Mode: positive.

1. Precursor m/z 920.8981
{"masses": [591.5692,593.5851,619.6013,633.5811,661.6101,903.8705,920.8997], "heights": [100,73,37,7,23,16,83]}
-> C59H118NO5+; most likely C59H114O5 as [M+NH4]+. No structure assigned. Likely class: Glycerolipids. It comes off at 11.7 min.
Assigned peaks: 591.5692 C39H75O3+ | 593.5851 C39H77O3+ | 619.6013 C41H79O3+ | 903.8705 C59H115O5+ | 920.8997 precursor

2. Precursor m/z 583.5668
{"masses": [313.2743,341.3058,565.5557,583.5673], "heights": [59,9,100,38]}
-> Composition C37H75O4+; not identified further. Likely class: Glycerolipids. It comes off at 8.8 min.
Assigned peaks: 313.2743 C19H37O3+ | 341.3058 C21H41O3+ | 565.5557 C37H73O3+ | 583.5673 precursor

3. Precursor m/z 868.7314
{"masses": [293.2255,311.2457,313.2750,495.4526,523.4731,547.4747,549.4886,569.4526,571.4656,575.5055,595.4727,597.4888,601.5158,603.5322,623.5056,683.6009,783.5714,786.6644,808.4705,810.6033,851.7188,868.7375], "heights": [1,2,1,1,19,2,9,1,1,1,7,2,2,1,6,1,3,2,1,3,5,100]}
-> Best ion formula, uncertain: C55H98NO6+. It comes off at 9.9 min.
Assigned peaks: 293.2255 C22H29+ | 313.2750 C19H37O3+ | 523.4731 C33H63O4+ | 549.4886 C35H65O4+ | 575.5055 C37H67O4+ | 595.4727 C39H63O4+ | 597.4888 C39H65O4+ | 601.5158 C39H69O4+ | 603.5322 C39H71O4+ | 623.5056 C41H67O4+ | 683.6009 C45H79O4+ | 786.6644 C49H88NO6+ | 868.7375 precursor

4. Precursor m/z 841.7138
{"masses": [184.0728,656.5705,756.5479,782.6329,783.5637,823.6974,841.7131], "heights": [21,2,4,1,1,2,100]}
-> [M+H]+ of SM 44:2;O2, C49H97N2O6P (rule-based lipid annotation). Sum composition; the individual chains are not resolved. It comes off at 8.5 min.
Assigned peaks: 184.0728 C5H15NO4P+ | 841.7131 precursor

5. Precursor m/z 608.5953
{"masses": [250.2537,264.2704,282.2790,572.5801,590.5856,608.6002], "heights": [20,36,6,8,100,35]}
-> Cer 39:1;O2, C39H77NO3, [M+H]+; ceramide by its class-specific fragments. It comes off at 8.2 min.
Assigned peaks: 250.2537 C17H32N+ | 282.2790 C18H36NO+ | 590.5856 C39H76NO2+ | 608.6002 precursor

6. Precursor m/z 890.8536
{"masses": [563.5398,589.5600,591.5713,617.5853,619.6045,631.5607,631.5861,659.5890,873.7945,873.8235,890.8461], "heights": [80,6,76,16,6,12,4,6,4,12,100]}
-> C57H108O5, [M+NH4]+: TG O-54:2 or an isomer (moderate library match). Belongs to ether triacylglycerol. It comes off at 11.2 min.
Assigned peaks: 563.5398 C37H71O3+ | 591.5713 C39H75O3+ | 617.5853 C41H77O3+ | 873.8235 C57H109O5+ | 890.8461 precursor

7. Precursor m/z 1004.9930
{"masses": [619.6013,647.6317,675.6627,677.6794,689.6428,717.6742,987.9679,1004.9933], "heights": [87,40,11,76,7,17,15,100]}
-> Formula C65H126O5 ([M+NH4]+), rings plus double bonds: 3. No structure assigned. It comes off at 12.8 min.
Assigned peaks: 619.6013 C41H79O3+ | 647.6317 C43H83O3+ | 675.6627 C45H87O3+ | 677.6794 C45H89O3+ | 987.9679 C65H127O5+ | 1004.9933 precursor

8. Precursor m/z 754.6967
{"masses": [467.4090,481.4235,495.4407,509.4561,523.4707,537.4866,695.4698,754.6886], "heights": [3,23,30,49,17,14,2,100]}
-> Best ion formula, uncertain: C46H92NO6+. It comes off at 9.8 min.
Assigned peaks: 467.4090 C29H55O4+ | 481.4235 C30H57O4+ | 495.4407 C31H59O4+ | 509.4561 C32H61O4+ | 523.4707 C33H63O4+ | 537.4866 C34H65O4+ | 754.6886 precursor

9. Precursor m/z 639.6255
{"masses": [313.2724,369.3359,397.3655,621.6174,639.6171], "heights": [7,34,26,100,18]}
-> Composition C41H83O4+; not identified further. Likely class: Glycerolipids. It comes off at 9.6 min.
Assigned peaks: 313.2724 C19H37O3+ | 369.3359 C23H45O3+ | 397.3655 C25H49O3+ | 621.6174 C41H81O3+

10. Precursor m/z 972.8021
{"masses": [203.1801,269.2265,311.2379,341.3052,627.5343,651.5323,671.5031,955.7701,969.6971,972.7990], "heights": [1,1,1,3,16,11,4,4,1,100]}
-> Lipid: TG 60:10 (C63H102O6, [M+NH4]+). It comes off at 10.3 min.
Assigned peaks: 203.1801 C15H23+ | 269.2265 C20H29+ | 311.2379 C22H31O+ | 341.3052 C21H41O3+ | 627.5343 C41H71O4+ | 651.5323 C43H71O4+ | 671.5031 C45H67O4+ | 955.7701 C63H103O6+ | 972.7990 precursor

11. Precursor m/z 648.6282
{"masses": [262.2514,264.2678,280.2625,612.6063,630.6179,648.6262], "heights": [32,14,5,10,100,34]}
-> C42H82NO3+; most likely C42H81NO3 as [M+H]+. No structure assigned. Likely class: Sphingolipids. It comes off at 8.5 min.
Assigned peaks: 262.2514 C18H32N+ | 264.2678 C18H34N+ | 280.2625 C18H34NO+ | 612.6063 C42H78NO+ | 630.6179 C42H80NO2+ | 648.6262 precursor

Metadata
Species: Mus musculus
Study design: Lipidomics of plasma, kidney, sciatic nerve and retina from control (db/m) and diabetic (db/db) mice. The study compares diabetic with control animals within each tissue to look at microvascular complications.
Material: retina
Enos background: +/+
Health: control
Genotype: db/m
Data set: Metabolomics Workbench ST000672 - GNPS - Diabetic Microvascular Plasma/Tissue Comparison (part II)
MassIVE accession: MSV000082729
